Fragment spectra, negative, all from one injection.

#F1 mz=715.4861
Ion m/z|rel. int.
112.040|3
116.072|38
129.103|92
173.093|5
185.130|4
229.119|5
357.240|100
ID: The ion is C36H67N4O10-. Likely class: Carboxylic acids and derivatives. (p = 0.99).
Peak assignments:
116.072 = C5H10NO2-
129.103 = C6H13N2O-
173.093 = C7H13N2O3-
185.130 = C9H17N2O2-
229.119 = C10H17N2O4-
357.240 = C18H33N2O5-

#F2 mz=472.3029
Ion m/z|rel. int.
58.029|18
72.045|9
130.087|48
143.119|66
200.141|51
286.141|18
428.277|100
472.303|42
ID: Ion C23H42N3O7-, likely [M-H]- of C23H43N3O7; structure open. Likely class: Polypeptides. (p = 0.97).
Peak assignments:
58.029 = C2H4NO-
72.045 = C3H6NO-
130.087 = C6H12NO2-
143.119 = C7H15N2O-
200.141 = C9H18N3O2-
286.141 = C12H20N3O5-
428.277 = C21H38N3O6- loss of C2H4O
472.303 = C23H42N3O7- (precursor)

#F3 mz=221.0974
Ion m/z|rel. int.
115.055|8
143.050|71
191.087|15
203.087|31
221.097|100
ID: Ion C16H13O-, likely [M-H]- of C16H14O; structure open. (p = 1.00).
Peak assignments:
115.055 = C9H7-
143.050 = C10H7O- loss of C6H6
191.087 = C15H11- loss of CH2O
203.087 = C16H11- loss of H2O
221.097 = C16H13O- (precursor)
Structure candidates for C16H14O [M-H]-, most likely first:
OC1=Cc2ccccc2C(c2ccccc2)C1 (in silico) 0.07
OC1=Cc2ccccc2CC1c1ccccc1 (in silico) 0.06
2-benzylidene-1,3-dihydroinden-1-ol, OC1C(=Cc2ccccc2)Cc2ccccc21 0.04
1-phenyl-2H-naphthalen-1-ol, OC1(c2ccccc2)CC=Cc2ccccc21 0.03
none of these 0.80

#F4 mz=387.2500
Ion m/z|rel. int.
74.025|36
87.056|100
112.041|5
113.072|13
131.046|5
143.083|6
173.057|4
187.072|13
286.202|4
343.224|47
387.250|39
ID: The ion is C19H35N2O6-. Likely class: Carboxylic acids and derivatives. (p = 1.00).
Peak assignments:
74.025 = C2H4NO2-
87.056 = C3H7N2O-
112.041 = C5H6NO2-
113.072 = C5H9N2O-
131.046 = C4H7N2O3-
143.083 = C6H11N2O2-
173.057 = C6H9N2O4-
187.072 = C7H11N2O4-
343.224 = C17H31N2O5- loss of C2H4O
387.250 = C19H35N2O6- (precursor)

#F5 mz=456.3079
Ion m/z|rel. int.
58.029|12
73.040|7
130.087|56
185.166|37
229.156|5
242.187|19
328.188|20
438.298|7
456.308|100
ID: Ion C23H42N3O6-, likely [M-H]- of C23H43N3O6; structure open. (p = 0.99).
Peak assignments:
58.029 = C2H4NO-
73.040 = C2H5N2O-
130.087 = C6H12NO2-
185.166 = C10H21N2O-
229.156 = C11H21N2O3-
242.187 = C12H24N3O2-
328.188 = C15H26N3O5-
438.298 = C23H40N3O5- loss of H2O
456.308 = C23H42N3O6- (precursor)

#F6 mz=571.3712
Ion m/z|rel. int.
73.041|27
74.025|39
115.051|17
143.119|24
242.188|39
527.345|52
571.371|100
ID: Ion C28H51N4O8-, likely [M-H]- of C28H52N4O8; structure open. (p = 0.95).
Peak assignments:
73.041 = C2H5N2O-
74.025 = C2H4NO2-
115.051 = C4H7N2O2-
143.119 = C7H15N2O-
242.188 = C12H24N3O2-
527.345 = C26H47N4O7- loss of C2H4O
571.371 = C28H51N4O8- (precursor)

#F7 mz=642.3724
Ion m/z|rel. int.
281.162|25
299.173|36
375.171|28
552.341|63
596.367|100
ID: The ion is C30H52N5O10-. (p = 0.97).
Peak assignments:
281.162 = C13H21N4O3-
299.173 = C13H23N4O4-
552.341 = C27H46N5O7- loss of C3H6O3
596.367 = C29H50N5O8- loss of CH2O2

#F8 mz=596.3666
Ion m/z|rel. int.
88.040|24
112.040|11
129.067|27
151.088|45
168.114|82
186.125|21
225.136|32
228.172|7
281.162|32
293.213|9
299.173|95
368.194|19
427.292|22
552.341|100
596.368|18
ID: Ion C29H50N5O8-, likely [M-H]- of C29H51N5O8; structure open. (p = 0.98).
Peak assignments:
88.040 = C3H6NO2-
112.040 = C5H6NO2-
129.067 = C5H9N2O2-
151.088 = C8H11N2O-
168.114 = C8H14N3O-
186.125 = C8H16N3O2-
225.136 = C10H17N4O2-
228.172 = C11H22N3O2-
281.162 = C13H21N4O3-
293.213 = C18H29O3-
299.173 = C13H23N4O4-
368.194 = C16H26N5O5-
427.292 = C21H39N4O5-
552.341 = C27H46N5O7- loss of C2H4O
596.368 = C29H50N5O8- (precursor)

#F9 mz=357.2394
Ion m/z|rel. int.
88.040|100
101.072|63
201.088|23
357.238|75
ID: Ion C18H33N2O5-, likely [M-H]- of C18H34N2O5; structure open. Likely class: Carboxylic acids and derivatives. (p = 0.98).
Peak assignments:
88.040 = C3H6NO2-
101.072 = C4H9N2O-
201.088 = C8H13N2O4-
357.238 = C18H33N2O5- (precursor)
Structure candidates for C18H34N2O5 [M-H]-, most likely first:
CCCCCCCCCC(O)CC(=O)NC(C)C(=O)NC(C)C(=O)O (in silico) 0.10
none of these 0.90

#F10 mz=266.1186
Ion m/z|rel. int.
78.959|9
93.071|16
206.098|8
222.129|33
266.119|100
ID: The ion is C17H16NO2-. (p = 0.99).
Peak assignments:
93.071 = C7H9-
206.098 = C15H12N- loss of C2H4O2
222.129 = C16H16N- loss of CO2
266.119 = C17H16NO2- (precursor)

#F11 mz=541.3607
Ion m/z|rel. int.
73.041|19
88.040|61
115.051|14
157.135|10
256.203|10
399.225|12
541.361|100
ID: Ion C27H49N4O7-, likely [M-H]- of C27H50N4O7; structure open. (p = 0.97).
Peak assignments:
73.041 = C2H5N2O-
88.040 = C3H6NO2-
115.051 = C4H7N2O2-
157.135 = C8H17N2O-
256.203 = C13H26N3O2-
399.225 = C18H31N4O6-
541.361 = C27H49N4O7- (precursor)

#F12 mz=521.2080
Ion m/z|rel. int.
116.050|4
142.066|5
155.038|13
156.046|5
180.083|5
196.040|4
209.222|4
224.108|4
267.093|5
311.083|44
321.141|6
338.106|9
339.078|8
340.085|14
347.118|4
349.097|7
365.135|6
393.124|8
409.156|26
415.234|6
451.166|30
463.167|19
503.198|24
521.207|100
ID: The ion is C32H29N2O5-. (p = 0.99).
Peak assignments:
116.050 = C8H6N-
142.066 = C10H8N-
156.046 = C10H6NO-
180.083 = C13H10N-
224.108 = C15H14NO-
267.093 = C19H11N2-
311.083 = C20H11N2O2-
321.141 = C23H17N2-
338.106 = C22H14N2O2-•
339.078 = C21H11N2O3-
340.085 = C21H12N2O3-•
349.097 = C23H13N2O2-
365.135 = C29H17-
393.124 = C25H17N2O3-
409.156 = C26H21N2O3-
451.166 = C28H23N2O4- loss of C4H6O
463.167 = C29H23N2O4- loss of C3H6O
503.198 = C32H27N2O4- loss of H2O
521.207 = C32H29N2O5- (precursor)
